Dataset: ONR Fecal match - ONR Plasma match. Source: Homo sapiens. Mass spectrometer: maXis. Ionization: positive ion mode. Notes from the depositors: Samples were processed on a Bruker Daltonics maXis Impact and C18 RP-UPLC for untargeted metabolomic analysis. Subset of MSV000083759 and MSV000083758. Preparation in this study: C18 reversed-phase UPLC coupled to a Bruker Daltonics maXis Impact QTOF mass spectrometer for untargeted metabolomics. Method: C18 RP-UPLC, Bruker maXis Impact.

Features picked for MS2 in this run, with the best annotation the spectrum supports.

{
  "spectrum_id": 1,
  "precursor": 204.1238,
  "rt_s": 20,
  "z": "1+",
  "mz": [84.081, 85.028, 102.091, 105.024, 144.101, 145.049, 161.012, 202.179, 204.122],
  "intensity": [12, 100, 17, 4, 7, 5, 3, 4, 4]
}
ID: [M]+ of C9H18NO4: Acetylcarnitine, CC(=O)OC(CC(=O)O)C[N+](C)(C)C.
Chance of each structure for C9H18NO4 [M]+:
- 93% Acetylcarnitine, CC(=O)OC(CC(=O)O)C[N+](C)(C)C
- 7% something else
Fragment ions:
- 84.081 C5H10N+
- 85.028 C4H5O2+ acylcarnitine marker
- 102.091 C5H12NO+
- 144.101 C7H14NO2+ loss of C2H4O2
- 145.049 C6H9O4+ loss of C3H9N
- 204.122 precursor

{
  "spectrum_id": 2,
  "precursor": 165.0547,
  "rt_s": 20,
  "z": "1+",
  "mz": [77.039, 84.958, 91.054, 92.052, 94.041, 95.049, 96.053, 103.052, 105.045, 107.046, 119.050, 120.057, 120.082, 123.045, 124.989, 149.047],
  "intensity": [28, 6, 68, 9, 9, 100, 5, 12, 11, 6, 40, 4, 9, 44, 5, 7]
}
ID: Composition C9H9O3+; not identified further.
Fragment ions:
- 77.039 C6H5+ loss of C3H4O3
- 91.054 C7H7+ loss of C2H2O3
- 95.049 C6H7O+ loss of C3H2O2
- 119.050 C8H7O+ loss of CH2O2
- 123.045 C7H7O2+ loss of C2H2O

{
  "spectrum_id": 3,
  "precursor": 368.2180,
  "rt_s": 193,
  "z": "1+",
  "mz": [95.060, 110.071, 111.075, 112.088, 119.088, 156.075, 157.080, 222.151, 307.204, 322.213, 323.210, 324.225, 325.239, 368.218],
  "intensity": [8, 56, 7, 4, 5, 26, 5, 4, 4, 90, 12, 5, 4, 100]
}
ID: Likely formula C18H29N3O5 ([M+H]+, ion C18H30N3O5+).
Chance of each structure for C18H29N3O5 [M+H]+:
- 21% O=C(O)CCCCCCCCCCC(=O)NC(Cc1cnc[nH]1)C(=O)O (in silico)
- 79% something else
Fragment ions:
- 95.060 C5H7N2+
- 110.071 C5H8N3+
- 112.088 C5H10N3+
- 322.213 C17H28N3O3+ loss of CH2O2
- 368.218 precursor

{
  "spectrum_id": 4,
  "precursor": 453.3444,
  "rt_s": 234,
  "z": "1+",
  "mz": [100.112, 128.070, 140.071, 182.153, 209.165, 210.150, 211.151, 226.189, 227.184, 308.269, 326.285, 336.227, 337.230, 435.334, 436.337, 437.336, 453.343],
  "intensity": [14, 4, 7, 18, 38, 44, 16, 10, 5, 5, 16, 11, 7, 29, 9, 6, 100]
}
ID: Composition C24H45N4O4+; not identified further. Likely class: Lactams.
Fragment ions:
- 100.112 C6H14N+
- 128.070 C6H10NO2+
- 140.071 C7H10NO2+
- 182.153 C11H20NO+
- 209.165 C12H21N2O+
- 210.150 C12H20NO2+
- 308.269 C18H34N3O+
- 326.285 C23H36N+
- 336.227 C18H30N3O3+
- 435.334 C24H43N4O3+ loss of H2O
- 453.343 precursor

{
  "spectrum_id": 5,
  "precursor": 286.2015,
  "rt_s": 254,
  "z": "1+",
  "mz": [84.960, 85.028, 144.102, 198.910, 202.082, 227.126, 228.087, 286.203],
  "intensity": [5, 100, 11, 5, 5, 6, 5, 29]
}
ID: acylcarnitine; CAR 8:1; C15H27NO4; [M+H]+.
Fragment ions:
- 85.028 C4H5O2+
- 144.102 C7H14NO2+
- 286.203 precursor

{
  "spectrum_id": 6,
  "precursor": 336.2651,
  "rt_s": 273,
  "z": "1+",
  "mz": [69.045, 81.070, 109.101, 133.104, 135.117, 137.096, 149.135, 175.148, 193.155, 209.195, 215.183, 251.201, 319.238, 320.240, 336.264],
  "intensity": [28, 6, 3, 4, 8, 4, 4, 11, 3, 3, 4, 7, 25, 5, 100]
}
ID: Composition C19H34N3O2+; not identified further.
Fragment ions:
- 69.045 C3H5N2+
- 81.070 C6H9+
- 109.101 C8H13+
- 135.117 C10H15+
- 137.096 C9H13O+
- 175.148 C13H19+
- 251.201 C16H27O2+ loss of C3H7N3
- 319.238 C19H31N2O2+ loss of NH3
- 336.264 precursor

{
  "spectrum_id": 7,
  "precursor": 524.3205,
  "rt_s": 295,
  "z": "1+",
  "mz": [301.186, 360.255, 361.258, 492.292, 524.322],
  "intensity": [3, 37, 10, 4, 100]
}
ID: Likely formula C28H45NO8 ([M+H]+, ion C28H46NO8+).
Fragment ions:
- 360.255 C22H34NO3+
- 524.322 precursor

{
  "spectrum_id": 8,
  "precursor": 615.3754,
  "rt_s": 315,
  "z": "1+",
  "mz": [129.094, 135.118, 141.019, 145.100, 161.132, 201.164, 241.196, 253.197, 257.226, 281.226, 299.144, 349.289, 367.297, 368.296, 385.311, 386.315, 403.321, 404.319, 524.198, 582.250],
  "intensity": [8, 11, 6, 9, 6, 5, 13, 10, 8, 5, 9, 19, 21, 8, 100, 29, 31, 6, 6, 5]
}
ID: Likely formula C32H54O11 ([M+H]+, ion C32H55O11+). Likely class: Steroids and steroid derivatives.
Fragment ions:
- 141.019 C6H5O4+
- 161.132 C12H17+
- 201.164 C15H21+
- 241.196 C18H25+
- 257.226 C19H29+
- 281.226 C21H29+
- 299.144 C22H19O+
- 385.311 C26H41O2+
- 403.321 C26H43O3+
